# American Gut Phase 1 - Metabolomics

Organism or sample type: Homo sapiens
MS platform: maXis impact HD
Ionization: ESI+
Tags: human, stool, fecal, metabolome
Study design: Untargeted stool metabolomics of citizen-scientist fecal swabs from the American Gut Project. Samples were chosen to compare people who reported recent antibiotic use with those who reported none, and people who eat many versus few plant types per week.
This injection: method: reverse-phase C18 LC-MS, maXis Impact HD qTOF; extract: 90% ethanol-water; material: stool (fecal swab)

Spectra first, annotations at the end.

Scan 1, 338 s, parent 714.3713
83.0494;1.000 C5H7O+,115.0749;0.610 C6H11O2+,123.0805;0.160,127.0749;0.594 C7H11O2+,137.0960;0.087,158.1168;0.236 C8H16NO2+,160.0612;0.102 C7H6N5+,163.1130;0.130 C8H16FO2+,288.2884;0.068,361.2042;0.111 C16H27F2N4O3+,379.2102;0.070,522.3529;0.073,538.1877;0.068,538.2657;0.792,539.2690;0.318,540.2698;0.094,558.3654;0.199,559.3594;0.091 C35H45F2N4+,696.3514;0.415,697.3633;0.273 C38H45F2N9O2+•,698.3701;0.091,714.3671;0.298 precursor
Scan 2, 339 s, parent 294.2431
79.0562;0.087,81.0688;0.181 C6H9+,93.0719;0.158,95.0869;0.166,99.0796;0.447 C6H11O+,119.0863;0.100,121.1005;0.123 C9H13+,122.1030;0.105,135.1193;0.105,137.0964;0.089 C9H13O+,147.1205;0.110,151.1112;0.294 C10H15O+,161.1321;0.133 C12H17+,179.1084;0.071,179.1430;0.683 C12H19O+,180.1451;0.074,196.1687;0.319 C12H22NO+,197.1720;0.076,276.2039;0.072,277.2166;1.000 C18H29O2+,278.2196;0.248,294.2434;0.633 precursor
Scan 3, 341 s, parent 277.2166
77.0419;0.065,79.0537;0.082 C6H7+,81.0690;0.121 C6H9+,83.0856;0.135 C6H11+,93.0702;0.381 C7H9+,95.0866;0.221,105.0442;0.062,105.0669;0.096,107.0856;0.233 C8H11+,109.0999;0.096,119.0852;0.068 C9H11+,121.1000;0.356 C9H13+,133.1035;0.114,135.1159;0.440 C10H15+,145.1017;0.115 C11H13+,147.1147;0.081,149.1321;0.140 C11H17+,150.1338;0.064,151.1487;0.064 C11H19+,173.1354;0.123,221.1114;0.062,277.2171;1.000 precursor
Scan 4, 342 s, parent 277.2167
79.0540;0.272 C6H7+,81.0694;0.092 C6H9+,93.0685;0.202,94.0729;0.054,95.0826;0.164,107.0853;0.081 C8H11+,117.0674;0.046,119.0853;0.048 C9H11+,121.1015;0.321 C9H13+,122.1059;0.056,123.1157;0.050 C9H15+,133.0994;0.120,135.1156;0.342 C10H15+,136.1187;0.071,147.0698;0.076,149.1320;0.070 C11H17+,150.1380;0.057,161.1312;0.037 C12H17+,161.9995;0.036,257.2686;0.124,259.2073;0.073,277.2152;1.000 precursor
Scan 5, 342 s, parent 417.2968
106.0501;0.414 C3H8NO3+,121.0996;0.054,145.0603;0.295 C5H9N2O3+,163.0710;0.169 C5H11N2O4+,237.2209;0.188 C16H29O+,266.2462;0.147 C17H32NO+,284.2578;0.173 C17H34NO2+,294.2418;0.059 C18H32NO2+,312.2522;1.000 C18H34NO3+,313.2589;0.187,381.2806;0.096,399.2846;0.688 C21H39N2O5+,400.2935;0.157,417.2952;0.102 precursor
Scan 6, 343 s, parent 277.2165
79.0537;0.138 C6H7+,81.0701;0.219 C6H9+,93.0689;0.217 C7H9+,94.0715;0.090,95.0852;0.062 C7H11+,107.0852;0.097 C8H11+,109.1053;0.091,119.0839;0.077,121.1011;0.156 C9H13+,122.1016;0.100,133.1009;0.071 C10H13+,135.1166;0.389 C10H15+,147.1180;0.076,149.1310;0.127,161.1389;0.070,163.1488;0.097 C12H19+,165.0529;0.084,199.1436;0.078,221.1156;0.070,221.1568;0.072,235.1604;0.134,277.2152;1.000 precursor
Scan 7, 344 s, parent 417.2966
106.0500;0.271 C3H8NO3+,116.0352;0.082,121.1017;0.056 C9H13+,145.0598;0.407 C5H9N2O3+,146.0610;0.066,156.0755;0.058,163.0699;0.139,196.1663;0.057,219.2097;0.061 C16H27+,237.2202;0.066 C16H29O+,266.2493;0.099,284.2583;0.118 C17H34NO2+,312.2538;1.000 C18H34NO3+,313.2597;0.151,381.2748;0.069 C21H37N2O4+,383.3315;0.090,399.2859;0.562 C21H39N2O5+,400.2882;0.153,401.2921;0.055,401.3380;0.052,415.3228;0.063,417.2972;0.090 precursor
Scan 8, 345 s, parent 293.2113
81.0337;0.044 C5H5O+,81.0677;0.039,83.0854;0.021 C6H11+,93.0682;0.026,95.0490;0.034 C6H7O+,95.0891;0.023,105.0671;0.025,107.0869;0.038,145.1048;0.026,149.1325;0.033 C11H17+,151.1122;0.288 C10H15O+,159.1158;0.025 C12H15+,161.0893;0.034,165.1274;0.028 C11H17O+,170.1159;0.087,177.1261;0.063 C12H17O+,231.2036;0.027,275.2023;0.054,276.2000;0.021,277.2153;0.190,278.2144;0.024,293.2105;1.000 precursor
Scan 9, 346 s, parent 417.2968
106.0500;0.383 C3H8NO3+,145.0605;0.464 C5H9N2O3+,163.0719;0.181 C5H11N2O4+,237.2215;0.168 C16H29O+,238.2255;0.043,266.2466;0.116 C17H32NO+,284.2588;0.098 C17H34NO2+,294.2439;0.058,312.2534;1.000 C18H34NO3+,313.2560;0.167,381.2761;0.057,383.3267;0.049,399.2844;0.605 C21H39N2O5+,400.2876;0.115,417.2969;0.101 precursor
Scan 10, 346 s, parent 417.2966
106.0496;0.393 C3H8NO3+,116.0345;0.059 C4H6NO3+,145.0605;0.443 C5H9N2O3+,163.0712;0.214 C5H11N2O4+,237.2235;0.201,238.2241;0.052,266.2493;0.153,284.2614;0.069,312.2531;1.000 C18H34NO3+,313.2575;0.199,381.2735;0.075 C21H37N2O4+,399.2846;0.497 C21H39N2O5+,400.2916;0.117,417.2994;0.055 precursor
Scan 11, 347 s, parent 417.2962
106.0492;0.328 C3H8NO3+,145.0602;0.216 C5H9N2O3+,163.0703;0.179 C5H11N2O4+,177.1613;0.043,237.2204;0.137 C16H29O+,266.2461;0.076,284.2587;0.078 C17H34NO2+,294.2401;0.063,312.2534;1.000 C18H34NO3+,313.2577;0.178,381.2715;0.067,399.2862;0.526 C21H39N2O5+,400.2884;0.139,417.3015;0.072
Scan 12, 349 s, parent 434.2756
81.0704;0.100 C6H9+,93.0701;0.100 C7H9+,95.0854;0.363 C7H11+,107.0845;0.098 C8H11+,121.0992;0.377,123.1149;0.100,135.1158;0.243 C10H15+,149.1296;0.191,173.1329;0.106 C13H17+,177.1635;1.000 C13H21+,178.1656;0.102,237.1847;0.635 C15H25O2+,295.2279;0.115,297.2062;0.707 C17H29O4+,298.2111;0.116,303.1931;0.154,317.2099;0.161 C20H29O3+,355.2473;0.109 C20H35O5+,357.2269;0.766 C19H33O6+,358.2321;0.275,432.3525;0.152,434.2719;0.100 precursor
Scan 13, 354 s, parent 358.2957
76.0407;0.031,85.0277;0.366 C4H5O2+,95.0838;0.030,99.0835;0.026,99.1166;0.037 C7H15+,144.1026;0.017 C7H14NO2+,145.0998;0.015,173.1186;0.021,197.1866;0.018,247.2430;0.016,265.2514;0.024 C18H33O+,293.1718;0.017,299.2220;0.125 C17H31O4+,339.1653;0.016,340.2836;0.089 C20H38NO3+,358.2952;1.000 precursor
Scan 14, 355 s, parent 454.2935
216.0644;0.052,282.2808;0.101,313.2738;1.000 C19H37O3+,314.2777;0.156,393.2429;0.107,436.2824;0.245 C21H43NO6P+,437.2838;0.054,454.2935;0.572 precursor
Scan 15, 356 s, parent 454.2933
282.2764;0.108,313.2729;1.000 C19H37O3+,314.2761;0.188,393.2402;0.097 C19H38O6P+,436.2816;0.193 C21H43NO6P+,454.2933;0.406 precursor
Scan 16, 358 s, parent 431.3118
83.0856;0.041 C6H11+,89.0584;0.041,106.0494;0.351 C3H8NO3+,116.0331;0.092 C4H6NO3+,133.0832;0.055,135.1189;0.071,145.0605;0.307 C5H9N2O3+,146.0667;0.045,163.0714;0.172 C5H11N2O4+,163.1488;0.065,251.2368;0.122 C17H31O+,280.2656;0.106,298.2724;0.107 C18H36NO2+,308.2575;0.105 C19H34NO2+,326.2679;1.000 C19H36NO3+,327.2710;0.156,395.2880;0.074 C22H39N2O4+,413.3009;0.496 C22H41N2O5+,414.3074;0.112,431.3174;0.125
Scan 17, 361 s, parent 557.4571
119.0852;0.028 C9H11+,131.0857;0.020 C10H11+,133.1008;0.016 C10H13+,145.1015;0.016 C11H13+,161.1323;0.021 C12H17+,175.1488;0.028,187.1488;0.012,189.1638;0.016 C14H21+,201.1638;0.013 C15H21+,231.2103;0.012 C17H27+,265.2164;0.014 C17H29O2+,279.2318;0.030 C18H31O2+,303.2327;0.019,317.2484;0.021,331.2633;0.014 C22H35O2+,415.3564;0.013 C28H47O2+,521.4364;0.100 C36H57O2+,522.4393;0.039,539.4467;0.171 C36H59O3+,540.4509;0.062,541.4547;0.012,557.4570;1.000 precursor
Scan 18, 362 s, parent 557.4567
119.0853;0.023 C9H11+,131.0851;0.014 C10H11+,133.1004;0.013 C10H13+,145.1011;0.018 C11H13+,159.1178;0.012,161.1327;0.023 C12H17+,173.1332;0.014,175.1480;0.020 C13H19+,187.1482;0.016 C14H19+,189.1628;0.012 C14H21+,231.2104;0.013 C17H27+,265.2161;0.012 C17H29O2+,279.2321;0.030 C18H31O2+,303.2309;0.018 C20H31O2+,317.2475;0.021 C21H33O2+,415.3560;0.014 C28H47O2+,521.4352;0.103 C36H57O2+,522.4388;0.038,539.4465;0.161 C36H59O3+,540.4506;0.060,555.4411;0.014,557.4573;1.000 precursor
Scan 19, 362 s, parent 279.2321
79.0536;0.034 C6H7+,81.0696;0.373 C6H9+,95.0853;0.402 C7H11+,96.0886;0.030,109.1008;0.177 C8H13+,121.1002;0.048 C9H13+,123.1163;0.194 C9H15+,131.0858;0.032 C10H11+,135.1168;0.049 C10H15+,137.1323;0.188 C10H17+,149.1335;0.041,151.1479;0.074 C11H19+,173.1326;0.058,177.1271;0.033 C12H17O+,181.1238;0.036,187.1489;0.043,191.1421;0.029 C13H19O+,195.1375;0.077 C12H19O2+,209.1536;0.098 C13H21O2+,223.1687;0.087 C14H23O2+,261.2209;0.073 C18H29O+,279.2319;1.000 precursor
Scan 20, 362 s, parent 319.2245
83.0872;0.010,88.0761;0.010,145.0994;0.010,151.1098;0.010 C8H16NaO+,191.1803;0.008,214.1564;0.008,231.0991;0.009,270.2671;0.013,301.1754;0.008,301.2137;0.196 C18H30NaO2+,302.2104;0.023,317.2866;0.009,319.2252;1.000 precursor

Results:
1 (714.3713): Level 4: C38H45F2N9O3 | [M+H]+.
2 (294.2431): Ion formula C18H32NO2+; adduct and structure open. (p = 1.00)
3 (277.2166): Ion formula C18H29O2+; adduct and structure open.
4 (277.2167): Ion formula C18H29O2+; adduct and structure open. (p = 0.99)
5 (417.2968): Ion C21H41N2O6+, likely [M+H]+ of C21H40N2O6; structure open. Likely class: Carboxylic acids and derivatives.
Chance of each structure for C21H40N2O6 [M+H]+: CCCCCCCCCCCCCC(O)CC(=O)NCC(=O)NC(CO)C(=O)O (in silico), p=20%; CC(C)CCCCCCCCCCC(O)CC(=O)NCC(=O)NC(CO)C(=O)O (in silico), p=4%; not listed, p=76%
6 (277.2165): Ion formula C18H29O2+; adduct and structure open.
7 (417.2966): Ion C21H41N2O6+, likely [M+H]+ of C21H40N2O6; structure open. Likely class: Carboxylic acids and derivatives. (p = 0.96).
Chance of each structure for C21H40N2O6 [M+H]+: CCCCCCCCCCCCCC(O)CC(=O)NCC(=O)NC(CO)C(=O)O (in silico), p=20%; CC(C)CCCCCCCCCCC(O)CC(=O)NCC(=O)NC(CO)C(=O)O (in silico), p=4%; not listed, p=76%
8 (293.2113): Ion formula C18H29O3+; adduct and structure open. (p = 0.99)
9 (417.2968): Ion C21H41N2O6+, likely [M+H]+ of C21H40N2O6; structure open. Likely class: Carboxylic acids and derivatives. (p = 0.99).
Chance of each structure for C21H40N2O6 [M+H]+: CCCCCCCCCCCCCC(O)CC(=O)NCC(=O)NC(CO)C(=O)O (in silico), p=20%; CC(C)CCCCCCCCCCC(O)CC(=O)NCC(=O)NC(CO)C(=O)O (in silico), p=4%; not listed, p=76%
10 (417.2966): Ion C21H41N2O6+, likely [M+H]+ of C21H40N2O6; structure open. Likely class: Carboxylic acids and derivatives. (p = 0.99).
Chance of each structure for C21H40N2O6 [M+H]+: CCCCCCCCCCCCCC(O)CC(=O)NCC(=O)NC(CO)C(=O)O (in silico), p=20%; CC(C)CCCCCCCCCCC(O)CC(=O)NCC(=O)NC(CO)C(=O)O (in silico), p=4%; not listed, p=76%
11 (417.2962): Ion C21H41N2O6+, likely [M+H]+ of C21H40N2O6; structure open. Likely class: Carboxylic acids and derivatives. (p = 0.99).
Chance of each structure for C21H40N2O6 [M+H]+: CCCCCCCCCCCCCC(O)CC(=O)NCC(=O)NC(CO)C(=O)O (in silico), p=20%; CC(C)CCCCCCCCCCC(O)CC(=O)NCC(=O)NC(CO)C(=O)O (in silico), p=4%; not listed, p=76%
12 (434.2756): Ion C21H40NO8+, likely [M+NH4]+ of C21H36O8; structure open. Likely class: Carboxylic acids and derivatives. (p = 0.96).
Chance of each structure for C21H36O8 [M+NH4]+: [7-acetyloxy-4,4-bis(3-acetyloxypropyl)heptyl] acetate, CC(=O)OCCCC(CCCOC(C)=O)(CCCOC(C)=O)CCCOC(C)=O, p=7%; [(2S,3S,4R)-2,3,4-triacetyloxytridecyl] acetate, CCCCCCCCCC(OC(C)=O)C(OC(C)=O)C(COC(C)=O)OC(C)=O, p=5%; not listed, p=88%
13 (358.2957): Level 3: CAR 13:0 | C20H39NO4 | [M+H]+.
14 (454.2935): lysophosphatidylethanolamine; LPE 16:0; C21H44NO7P; [M+H]+.
15 (454.2933): Level 3: LPE 16:0 | C21H44NO7P | [M+H]+.
16 (431.3118): Ion C22H43N2O6+, likely [M+H]+ of C22H42N2O6; structure open. Likely class: Carboxylic acids and derivatives.
Chance of each structure for C22H42N2O6 [M+H]+: N-3-hydroxy-13-methyl-hexadecanoyl glycyl-serine, CC(C)CCCCCCCCCCCC(O)CC(=O)NCC(=O)NC(CO)C(=O)O, p=46%; CCCCCCCCCCCCCCC(O)CC(=O)NCC(=O)NC(CO)C(=O)O (in silico), p=4%; not listed, p=50%
17 (557.4571): Best ion formula, uncertain: C36H61O4+. (p = 0.81)
18 (557.4567): Best ion formula, uncertain: C36H61O4+.
19 (279.2321): Ion formula C18H31O2+; adduct and structure open. Likely class: Fatty Acyls. (p = 1.00)
20 (319.2245): Ion formula C18H32NaO3+; adduct and structure open.
